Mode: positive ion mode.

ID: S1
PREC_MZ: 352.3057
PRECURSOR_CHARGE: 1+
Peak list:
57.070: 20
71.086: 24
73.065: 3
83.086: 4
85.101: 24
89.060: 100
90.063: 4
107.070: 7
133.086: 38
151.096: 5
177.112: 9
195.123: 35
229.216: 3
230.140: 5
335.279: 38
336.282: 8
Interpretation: C18H42NO5+; most likely C18H38O5 as [M+NH4]+. No structure assigned. Class: Organooxygen compounds. Retention time: 5.2 min.
Ranked candidates for C18H38O5 [M+NH4]+: 2-[2-[2-(2-decoxyethoxy)ethoxy]ethoxy]ethanol, CCCCCCCCCCOCCOCCOCCOCCO: 0.37; 2-[2-[2-[2-(8-methylnonoxy)ethoxy]ethoxy]ethoxy]ethanol, CC(C)CCCCCCCOCCOCCOCCOCCO: 0.05; something else: 0.58
Fragment ions: 57.070 = C4H9+; 71.086 = C5H11+; 85.101 = C6H13+; 107.070 = C4H11O3+; 151.096 = C6H15O4+; 195.123 = C8H19O5+; 335.279 = C18H39O5+ (loss of NH3)

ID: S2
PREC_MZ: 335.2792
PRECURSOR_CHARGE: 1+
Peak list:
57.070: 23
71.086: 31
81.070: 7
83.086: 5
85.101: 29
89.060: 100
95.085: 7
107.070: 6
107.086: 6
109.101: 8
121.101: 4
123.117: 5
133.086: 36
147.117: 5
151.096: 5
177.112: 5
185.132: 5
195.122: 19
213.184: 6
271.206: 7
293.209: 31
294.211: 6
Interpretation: C18H39O5+; most likely C18H38O5 as [M+H]+. No structure assigned. Class: Organooxygen compounds. Retention time: 5.2 min.
Ranked candidates for C18H38O5 [M+H]+: 2-[2-[2-(2-decoxyethoxy)ethoxy]ethoxy]ethanol, CCCCCCCCCCOCCOCCOCCOCCO: 0.49; something else: 0.51
Fragment ions: 57.070 = C4H9+; 71.086 = C5H11+; 81.070 = C6H9+; 83.086 = C6H11+; 85.101 = C6H13+; 95.085 = C7H11+; 107.070 = C4H11O3+; 107.086 = C8H11+; 109.101 = C8H13+; 123.117 = C9H15+; 147.117 = C11H15+; 151.096 = C6H15O4+; 195.122 = C8H19O5+

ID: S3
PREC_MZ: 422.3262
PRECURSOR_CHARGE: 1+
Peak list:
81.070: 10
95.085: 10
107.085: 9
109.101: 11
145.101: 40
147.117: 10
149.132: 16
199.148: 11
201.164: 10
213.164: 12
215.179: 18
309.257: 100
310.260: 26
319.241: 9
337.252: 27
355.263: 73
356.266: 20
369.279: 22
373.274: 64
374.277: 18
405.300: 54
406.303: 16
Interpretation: Composition C25H44NO4+; not identified further. Class: Steroids and steroid derivatives. Retention time: 5.2 min.
Fragment ions: 81.070 = C6H9+; 95.085 = C7H11+; 107.085 = C8H11+; 109.101 = C8H13+; 145.101 = C11H13+; 147.117 = C11H15+; 149.132 = C11H17+; 199.148 = C15H19+; 201.164 = C15H21+; 213.164 = C16H21+; 215.179 = C16H23+; 309.257 = C23H33+; 319.241 = C24H31+; 337.252 = C24H33O+ (loss of CH11NO3); 355.263 = C24H35O2+ (loss of CH9NO2); 369.279 = C25H37O2+ (loss of 2 H2O + NH3); 373.274 = C24H37O3+ (loss of CH7NO); 405.300 = C25H41O4+ (loss of NH3)

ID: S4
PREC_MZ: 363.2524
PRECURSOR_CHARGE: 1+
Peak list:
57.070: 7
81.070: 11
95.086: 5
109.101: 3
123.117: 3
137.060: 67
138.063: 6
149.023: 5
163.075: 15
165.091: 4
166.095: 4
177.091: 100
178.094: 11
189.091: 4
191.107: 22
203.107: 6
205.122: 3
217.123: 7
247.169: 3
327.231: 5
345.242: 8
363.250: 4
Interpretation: Composition C22H35O4+; not identified further. Retention time: 5.2 min.
Fragment ions: 57.070 = C4H9+; 81.070 = C6H9+; 95.086 = C7H11+; 137.060 = C8H9O2+; 149.023 = C8H5O3+; 163.075 = C10H11O2+; 165.091 = C10H13O2+; 177.091 = C11H13O2+; 189.091 = C12H13O2+; 191.107 = C12H15O2+; 203.107 = C13H15O2+; 217.123 = C14H17O2+; 327.231 = C22H31O2+ (loss of 2 H2O); 345.242 = C22H33O3+ (loss of H2O); 363.250 = C22H35O4+ precursor

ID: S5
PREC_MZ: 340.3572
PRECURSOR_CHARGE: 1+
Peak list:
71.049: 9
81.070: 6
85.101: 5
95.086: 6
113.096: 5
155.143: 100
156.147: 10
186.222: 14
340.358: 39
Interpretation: Composition C22H46NO+; not identified further. Retention time: 5.2 min.
Fragment ions: 71.049 = C4H7O+; 81.070 = C6H9+; 85.101 = C6H13+; 95.086 = C7H11+; 113.096 = C7H13O+; 155.143 = C10H19O+; 186.222 = C12H28N+; 340.358 = C22H46NO+ precursor

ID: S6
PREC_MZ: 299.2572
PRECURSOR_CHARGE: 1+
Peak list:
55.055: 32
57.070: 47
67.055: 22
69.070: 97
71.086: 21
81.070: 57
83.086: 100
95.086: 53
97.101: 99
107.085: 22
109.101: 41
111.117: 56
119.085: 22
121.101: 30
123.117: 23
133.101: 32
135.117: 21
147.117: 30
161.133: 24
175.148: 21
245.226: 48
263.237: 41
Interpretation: Composition C18H35O3+; not identified further. Retention time: 5.3 min.
Fragment ions: 55.055 = C4H7+; 57.070 = C4H9+; 67.055 = C5H7+; 69.070 = C5H9+; 71.086 = C5H11+; 81.070 = C6H9+; 83.086 = C6H11+; 95.086 = C7H11+; 97.101 = C7H13+; 107.085 = C8H11+; 109.101 = C8H13+; 111.117 = C8H15+; 119.085 = C9H11+; 123.117 = C9H15+; 135.117 = C10H15+; 147.117 = C11H15+; 161.133 = C12H17+; 245.226 = C18H29+ (loss of 3 H2O); 263.237 = C18H31O+ (loss of 2 H2O)

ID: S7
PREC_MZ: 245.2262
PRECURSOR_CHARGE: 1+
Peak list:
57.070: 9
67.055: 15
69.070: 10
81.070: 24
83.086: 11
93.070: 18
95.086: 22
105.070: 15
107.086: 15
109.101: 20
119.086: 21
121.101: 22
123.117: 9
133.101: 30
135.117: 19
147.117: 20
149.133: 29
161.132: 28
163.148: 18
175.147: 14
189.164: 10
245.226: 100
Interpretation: Composition C18H29+; not identified further. Retention time: 5.3 min.
Fragment ions: 57.070 = C4H9+; 67.055 = C5H7+; 69.070 = C5H9+; 81.070 = C6H9+; 83.086 = C6H11+; 93.070 = C7H9+; 95.086 = C7H11+; 105.070 = C8H9+; 107.086 = C8H11+; 109.101 = C8H13+; 119.086 = C9H11+; 123.117 = C9H15+; 135.117 = C10H15+; 147.117 = C11H15+ (loss of C7H14); 149.133 = C11H17+ (loss of C7H12); 161.132 = C12H17+ (loss of C6H12); 163.148 = C12H19+ (loss of C6H10); 175.147 = C13H19+ (loss of C5H10); 189.164 = C14H21+ (loss of C4H8); 245.226 = C18H29+ precursor

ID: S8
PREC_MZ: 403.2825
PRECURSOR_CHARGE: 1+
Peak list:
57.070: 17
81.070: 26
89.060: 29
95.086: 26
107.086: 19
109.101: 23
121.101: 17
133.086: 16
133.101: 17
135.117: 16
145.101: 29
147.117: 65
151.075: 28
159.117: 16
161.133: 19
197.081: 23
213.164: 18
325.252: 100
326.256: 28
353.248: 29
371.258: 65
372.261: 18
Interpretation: C25H39O4+; most likely C25H38O4 as [M+H]+. No structure assigned. Retention time: 5.3 min.
Ranked candidates for C25H38O4 [M+H]+: COC(=O)CCC(C)C1CCC2C3CCC4CC(=O)CCC4(C)C3CC(=O)C12C: 0.27; COC(=O)CCC(C)C1CCC2C3CCC4CC5CCC4(C)C3(O5)C(=O)CC12C: 0.05; COC(=O)CCC(C)C1CCC2C3C(=O)CC4CCCCC4(C)C3C(=O)CC12C: 0.03; something else: 0.65
Fragment ions: 57.070 = C4H9+; 81.070 = C6H9+; 95.086 = C7H11+; 107.086 = C8H11+; 109.101 = C8H13+; 135.117 = C10H15+; 145.101 = C11H13+; 147.117 = C11H15+; 151.075 = C9H11O2+; 159.117 = C12H15+; 161.133 = C12H17+; 197.081 = C10H13O4+; 213.164 = C16H21+; 325.252 = C23H33O+ (loss of C2H6O3); 353.248 = C24H33O2+ (loss of CH6O2); 371.258 = C24H35O3+ (loss of CH4O)

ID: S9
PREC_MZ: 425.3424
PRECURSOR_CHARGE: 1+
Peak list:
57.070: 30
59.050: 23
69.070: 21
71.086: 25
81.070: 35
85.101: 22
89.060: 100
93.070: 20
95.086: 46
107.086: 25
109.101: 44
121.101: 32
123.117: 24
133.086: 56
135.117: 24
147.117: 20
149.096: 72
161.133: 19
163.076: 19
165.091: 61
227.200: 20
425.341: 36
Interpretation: Composition C29H45O2+; not identified further. Possibly formed in the source. Retention time: 5.3 min.
Fragment ions: 57.070 = C4H9+; 59.050 = C3H7O+; 69.070 = C5H9+; 71.086 = C5H11+; 81.070 = C6H9+; 85.101 = C6H13+; 93.070 = C7H9+; 95.086 = C7H11+; 107.086 = C8H11+; 109.101 = C8H13+; 123.117 = C9H15+; 135.117 = C10H15+; 147.117 = C11H15+; 149.096 = C10H13O+; 161.133 = C12H17+; 163.076 = C10H11O2+; 165.091 = C10H13O2+; 227.200 = C14H27O2+; 425.341 = C29H45O2+ precursor

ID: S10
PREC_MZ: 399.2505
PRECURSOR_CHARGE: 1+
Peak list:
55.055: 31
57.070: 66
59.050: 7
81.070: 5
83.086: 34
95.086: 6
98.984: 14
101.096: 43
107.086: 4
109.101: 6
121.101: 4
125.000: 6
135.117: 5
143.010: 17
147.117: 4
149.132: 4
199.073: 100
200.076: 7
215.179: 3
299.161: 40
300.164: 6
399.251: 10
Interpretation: Best structure, with high confidence: Tri(butoxyethyl)phosphate, CCCCOCCOP(=O)(OCCOCCCC)OCCOCCCC (C18H39O7P, [M+H]+). Retention time: 5.3 min.
Ranked candidates for C18H39O7P [M+H]+: Tri(butoxyethyl)phosphate, CCCCOCCOP(=O)(OCCOCCCC)OCCOCCCC: 0.95; something else: 0.05
Fragment ions: 55.055 = C4H7+; 57.070 = C4H9+ from *CCCC; 59.050 = C3H7O+; 81.070 = C6H9+; 83.086 = C6H11+; 95.086 = C7H11+; 98.984 = H4O4P+; 101.096 = C6H13O+ from *CCOCCCC; 109.101 = C8H13+; 125.000 = C2H6O4P+; 135.117 = C10H15+; 143.010 = C2H8O5P+; 199.073 = C6H16O5P+; 299.161 = C12H28O6P+ from *OP(=O)(OCCOCCCC)OCCOCCCC; 399.251 = C18H40O7P+ precursor

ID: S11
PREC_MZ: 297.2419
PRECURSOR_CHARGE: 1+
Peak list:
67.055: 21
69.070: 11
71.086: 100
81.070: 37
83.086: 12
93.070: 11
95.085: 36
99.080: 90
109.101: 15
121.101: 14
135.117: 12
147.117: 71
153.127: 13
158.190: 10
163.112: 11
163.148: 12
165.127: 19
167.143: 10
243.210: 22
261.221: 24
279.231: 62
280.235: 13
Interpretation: Composition C18H33O3+; not identified further. Retention time: 5.3 min.
Fragment ions: 67.055 = C5H7+; 69.070 = C5H9+; 71.086 = C5H11+; 81.070 = C6H9+; 83.086 = C6H11+; 93.070 = C7H9+; 95.085 = C7H11+; 99.080 = C6H11O+; 109.101 = C8H13+; 135.117 = C10H15+; 147.117 = C11H15+; 153.127 = C10H17O+; 163.112 = C11H15O+; 163.148 = C12H19+; 165.127 = C11H17O+; 167.143 = C11H19O+; 243.210 = C18H27+ (loss of 3 H2O); 261.221 = C18H29O+ (loss of 2 H2O); 279.231 = C18H31O2+ (loss of H2O)

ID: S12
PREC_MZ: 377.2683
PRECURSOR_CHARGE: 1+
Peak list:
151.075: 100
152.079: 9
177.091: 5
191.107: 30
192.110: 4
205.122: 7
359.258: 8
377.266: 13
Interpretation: Composition C23H37O4+; not identified further. Class: Benzopyrans. Retention time: 5.4 min.
Fragment ions: 151.075 = C9H11O2+; 177.091 = C11H13O2+; 191.107 = C12H15O2+; 205.122 = C13H17O2+; 359.258 = C23H35O3+ (loss of H2O); 377.266 = C23H37O4+ precursor

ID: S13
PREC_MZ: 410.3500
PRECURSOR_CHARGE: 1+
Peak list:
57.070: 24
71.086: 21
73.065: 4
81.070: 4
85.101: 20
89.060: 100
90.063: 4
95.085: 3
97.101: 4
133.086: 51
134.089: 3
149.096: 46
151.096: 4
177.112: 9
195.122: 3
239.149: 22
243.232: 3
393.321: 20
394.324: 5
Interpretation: C21H48NO6+; most likely C21H44O6 as [M+NH4]+. No structure assigned. Class: Organooxygen compounds. Retention time: 5.4 min.
Ranked candidates for C21H44O6 [M+NH4]+: 2-[2-[2-[2-(2-undecoxyethoxy)ethoxy]ethoxy]ethoxy]ethanol, CCCCCCCCCCCOCCOCCOCCOCCOCCO: 0.48; CCCCCCC(C)CCCOCCOCCOCCOCCOCCO: 0.03; something else: 0.49
Fragment ions: 57.070 = C4H9+; 71.086 = C5H11+; 85.101 = C6H13+; 149.096 = C10H13O+; 239.149 = C10H23O6+; 393.321 = C21H45O6+ (loss of NH3)

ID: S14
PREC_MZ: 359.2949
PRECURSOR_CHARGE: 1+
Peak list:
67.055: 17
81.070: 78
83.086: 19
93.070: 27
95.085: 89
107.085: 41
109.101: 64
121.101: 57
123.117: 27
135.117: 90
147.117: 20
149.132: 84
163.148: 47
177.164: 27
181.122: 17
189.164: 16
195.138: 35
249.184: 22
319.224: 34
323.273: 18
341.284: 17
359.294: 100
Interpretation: [M+H-H2O]+, C24H40O3, CC(CCC(=O)O)C1CCC2C3CCC4CC(O)CCC4(C)C3CCC12C, Lithocholic acid [level 2]. (Lipids and lipid-like molecules / Steroids and steroid derivatives). Retention time: 5.4 min.
Fragment ions: 67.055 = C5H7+; 81.070 = C6H9+; 83.086 = C6H11+; 93.070 = C7H9+; 95.085 = C7H11+; 107.085 = C8H11+; 109.101 = C8H13+; 123.117 = C9H15+; 135.117 = C10H15+; 147.117 = C11H15+; 149.132 = C11H17+; 163.148 = C12H19+; 177.164 = C13H21+; 181.122 = C11H17O2+; 189.164 = C14H21+; 195.138 = C12H19O2+; 249.184 = C16H25O2+; 323.273 = C24H35+ (loss of 2 H2O); 341.284 = C24H37O+ (loss of H2O); 359.294 = C24H39O2+ precursor

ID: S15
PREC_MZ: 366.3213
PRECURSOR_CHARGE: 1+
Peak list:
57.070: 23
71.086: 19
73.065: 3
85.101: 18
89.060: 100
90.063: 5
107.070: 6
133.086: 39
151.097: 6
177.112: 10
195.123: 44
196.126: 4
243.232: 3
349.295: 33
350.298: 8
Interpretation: C19H44NO5+; most likely C19H40O5 as [M+NH4]+. No structure assigned. Class: Organooxygen compounds. Retention time: 5.4 min.
Ranked candidates for C19H40O5 [M+NH4]+: 2-[2-[2-(2-undecoxyethoxy)ethoxy]ethoxy]ethanol, CCCCCCCCCCCOCCOCCOCCOCCO: 0.50; 2-[2-[2-[2-(9-methyldecoxy)ethoxy]ethoxy]ethoxy]ethanol, CC(C)CCCCCCCCOCCOCCOCCOCCO: 0.04; something else: 0.46
Fragment ions: 57.070 = C4H9+; 71.086 = C5H11+; 85.101 = C6H13+; 107.070 = C4H11O3+; 151.097 = C6H15O4+; 195.123 = C8H19O5+; 349.295 = C19H41O5+ (loss of NH3)

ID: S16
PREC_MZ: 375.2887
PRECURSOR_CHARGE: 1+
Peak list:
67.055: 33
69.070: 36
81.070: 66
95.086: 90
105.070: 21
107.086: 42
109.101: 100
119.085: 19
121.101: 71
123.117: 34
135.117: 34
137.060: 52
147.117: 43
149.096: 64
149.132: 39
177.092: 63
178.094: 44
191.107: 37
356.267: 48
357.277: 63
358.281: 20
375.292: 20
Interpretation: Composition C24H39O3+; not identified further. Retention time: 5.4 min.
Fragment ions: 67.055 = C5H7+; 69.070 = C5H9+; 81.070 = C6H9+; 95.086 = C7H11+; 105.070 = C8H9+; 107.086 = C8H11+; 109.101 = C8H13+; 119.085 = C9H11+; 123.117 = C9H15+; 135.117 = C10H15+; 137.060 = C8H9O2+; 147.117 = C11H15+; 149.096 = C10H13O+; 149.132 = C11H17+; 177.092 = C11H13O2+; 191.107 = C12H15O2+; 357.277 = C24H37O2+ (loss of H2O); 375.292 = C24H39O3+ precursor

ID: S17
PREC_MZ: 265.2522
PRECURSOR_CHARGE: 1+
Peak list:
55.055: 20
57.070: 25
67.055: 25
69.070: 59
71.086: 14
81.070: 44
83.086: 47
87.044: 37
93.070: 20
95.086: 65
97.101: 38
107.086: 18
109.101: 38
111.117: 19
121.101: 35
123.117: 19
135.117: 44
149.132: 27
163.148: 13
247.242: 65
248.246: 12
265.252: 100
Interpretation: Composition C18H33O+; not identified further. Class: Fatty Acyls. Retention time: 5.4 min.
Fragment ions: 55.055 = C4H7+; 57.070 = C4H9+; 67.055 = C5H7+; 69.070 = C5H9+; 71.086 = C5H11+; 81.070 = C6H9+; 83.086 = C6H11+; 93.070 = C7H9+; 95.086 = C7H11+; 97.101 = C7H13+; 107.086 = C8H11+; 109.101 = C8H13+; 111.117 = C8H15+; 123.117 = C9H15+; 135.117 = C10H15+; 149.132 = C11H17+; 163.148 = C12H19+; 247.242 = C18H31+ (loss of H2O); 265.252 = C18H33O+ precursor

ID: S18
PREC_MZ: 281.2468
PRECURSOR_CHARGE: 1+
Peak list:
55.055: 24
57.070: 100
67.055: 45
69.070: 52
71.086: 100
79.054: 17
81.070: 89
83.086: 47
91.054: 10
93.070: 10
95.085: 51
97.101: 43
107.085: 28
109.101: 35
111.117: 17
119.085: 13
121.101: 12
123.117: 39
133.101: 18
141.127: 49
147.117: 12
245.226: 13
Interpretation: Composition C18H33O2+; not identified further. Class: Fatty Acyls. Retention time: 5.4 min.
Fragment ions: 55.055 = C4H7+; 57.070 = C4H9+; 67.055 = C5H7+; 69.070 = C5H9+; 71.086 = C5H11+; 79.054 = C6H7+; 81.070 = C6H9+; 83.086 = C6H11+; 91.054 = C7H7+; 93.070 = C7H9+; 95.085 = C7H11+; 97.101 = C7H13+; 107.085 = C8H11+; 109.101 = C8H13+; 111.117 = C8H15+; 119.085 = C9H11+; 123.117 = C9H15+; 141.127 = C9H17O+; 147.117 = C11H15+; 245.226 = C18H29+ (loss of 2 H2O)

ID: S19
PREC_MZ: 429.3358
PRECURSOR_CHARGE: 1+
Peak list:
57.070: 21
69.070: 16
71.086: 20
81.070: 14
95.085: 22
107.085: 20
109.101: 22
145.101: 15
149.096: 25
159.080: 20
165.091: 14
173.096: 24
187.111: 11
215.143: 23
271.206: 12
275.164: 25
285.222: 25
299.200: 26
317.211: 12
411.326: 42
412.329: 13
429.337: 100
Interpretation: Composition C28H45O3+; not identified further. Retention time: 5.5 min.
Fragment ions: 57.070 = C4H9+; 69.070 = C5H9+; 71.086 = C5H11+; 81.070 = C6H9+; 95.085 = C7H11+; 107.085 = C8H11+; 109.101 = C8H13+; 145.101 = C11H13+; 149.096 = C10H13O+; 159.080 = C11H11O+; 165.091 = C10H13O2+; 173.096 = C12H13O+; 187.111 = C13H15O+; 215.143 = C15H19O+; 271.206 = C19H27O+; 275.164 = C17H23O3+; 285.222 = C20H29O+; 299.200 = C20H27O2+; 317.211 = C20H29O3+; 411.326 = C28H43O2+ (loss of H2O); 429.337 = C28H45O3+ precursor

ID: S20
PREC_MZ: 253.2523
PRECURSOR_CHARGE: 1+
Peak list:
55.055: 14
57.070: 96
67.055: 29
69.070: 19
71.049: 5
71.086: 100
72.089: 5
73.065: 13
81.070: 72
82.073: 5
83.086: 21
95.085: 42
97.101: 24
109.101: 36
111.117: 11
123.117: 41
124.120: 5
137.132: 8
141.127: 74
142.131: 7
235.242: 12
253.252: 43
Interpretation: Composition C17H33O+; not identified further. Class: Fatty Acyls. Retention time: 5.5 min.
Fragment ions: 55.055 = C4H7+; 57.070 = C4H9+; 67.055 = C5H7+; 69.070 = C5H9+; 71.049 = C4H7O+; 71.086 = C5H11+; 73.065 = C4H9O+; 81.070 = C6H9+; 83.086 = C6H11+; 95.085 = C7H11+; 97.101 = C7H13+; 109.101 = C8H13+; 111.117 = C8H15+; 123.117 = C9H15+; 137.132 = C10H17+; 141.127 = C9H17O+; 235.242 = C17H31+ (loss of H2O); 253.252 = C17H33O+ precursor

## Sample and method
Species: Rattus norvegicus
MS platform: Q Exactive
Sample: material: feces
Data set: ONR RatStudy
Repository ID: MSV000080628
